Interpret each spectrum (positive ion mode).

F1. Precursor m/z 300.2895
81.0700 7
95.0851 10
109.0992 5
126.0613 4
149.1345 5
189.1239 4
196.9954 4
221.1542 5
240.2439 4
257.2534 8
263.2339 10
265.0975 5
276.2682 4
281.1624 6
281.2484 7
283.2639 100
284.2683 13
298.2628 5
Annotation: The ion is C18H38NO2+. (p = 0.99). It comes off at 8.9 min.
Peak assignments: 283.2639: C18H35O2+ (NH3 lost); 95.0851: C7H11+; 81.0700: C6H9+

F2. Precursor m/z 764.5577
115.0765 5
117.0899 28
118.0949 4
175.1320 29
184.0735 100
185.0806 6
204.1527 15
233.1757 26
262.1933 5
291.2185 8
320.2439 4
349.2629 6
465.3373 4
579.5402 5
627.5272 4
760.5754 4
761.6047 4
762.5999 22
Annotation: Level 3: PC O-36:6 | C44H78NO7P | [M+H]+. It comes off at 11.7 min.
Peak assignments: 233.1757: C12H25O4+; 185.0806: C9H13O4+; 184.0735: C5H15NO4P+; 175.1320: C9H19O3+; 115.0765: C6H11O2+

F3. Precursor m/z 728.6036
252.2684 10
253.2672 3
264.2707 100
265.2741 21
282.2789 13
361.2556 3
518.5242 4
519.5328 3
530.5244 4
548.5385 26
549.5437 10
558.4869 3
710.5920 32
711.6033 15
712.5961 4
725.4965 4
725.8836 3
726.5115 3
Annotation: Level 3: HexCer 18:1;O2/18:0 | C42H81NO8 | [M+H]+. It comes off at 13.2 min.
Peak assignments: 710.5920: C42H80NO7+ (H2O lost); 548.5385: C36H70NO2+; 282.2789: C18H36NO+; 264.2707: C18H34N+; 252.2684: C17H34N+

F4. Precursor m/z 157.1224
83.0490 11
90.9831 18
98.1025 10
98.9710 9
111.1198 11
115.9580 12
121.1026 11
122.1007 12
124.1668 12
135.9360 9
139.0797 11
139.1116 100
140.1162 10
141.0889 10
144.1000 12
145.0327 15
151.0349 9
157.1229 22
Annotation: Ion C9H17O2+, likely [M+H]+ of C9H16O2; structure open. (p = 0.92). It comes off at 3.9 min.
Peak assignments: 157.1229: C9H17O2+ precursor; 139.1116: C9H15O+ (H2O lost); 121.1026: C9H13+ (2 H2O lost); 83.0490: C5H7O+ (C4H10O lost)
Chance of each structure for C9H16O2 [M+H]+: 0.39 Delta-nonalactone, CCCCC1CCCC(=O)O1; 0.03 2-hydroxy-3,3,5-trimethylcyclohexan-1-one, CC1CC(=O)C(O)C(C)(C)C1; 0.58 something else

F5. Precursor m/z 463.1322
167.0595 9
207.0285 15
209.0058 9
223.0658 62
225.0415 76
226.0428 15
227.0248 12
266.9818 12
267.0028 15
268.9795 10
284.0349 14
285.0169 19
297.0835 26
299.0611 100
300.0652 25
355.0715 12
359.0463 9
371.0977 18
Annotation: The ion is C23H22F3N2O3S+. (p = 0.92). It comes off at 9.1 min.
Peak assignments: 359.0463: C18H10F3N2OS+; 223.0658: C14H8FN2+; 167.0595: C11H7N2+

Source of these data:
MS platform: maXis
Study design: Metabolomics of a mouse model of autism induced by maternal immune stimulation (poly I:C) in pregnant mice, with offspring or dams carrying or not Streptococcus colonization. Many tissues and biofluids (feces, brain, liver, placenta, intestine, serum, urine) were sampled.
Run type: blank
Data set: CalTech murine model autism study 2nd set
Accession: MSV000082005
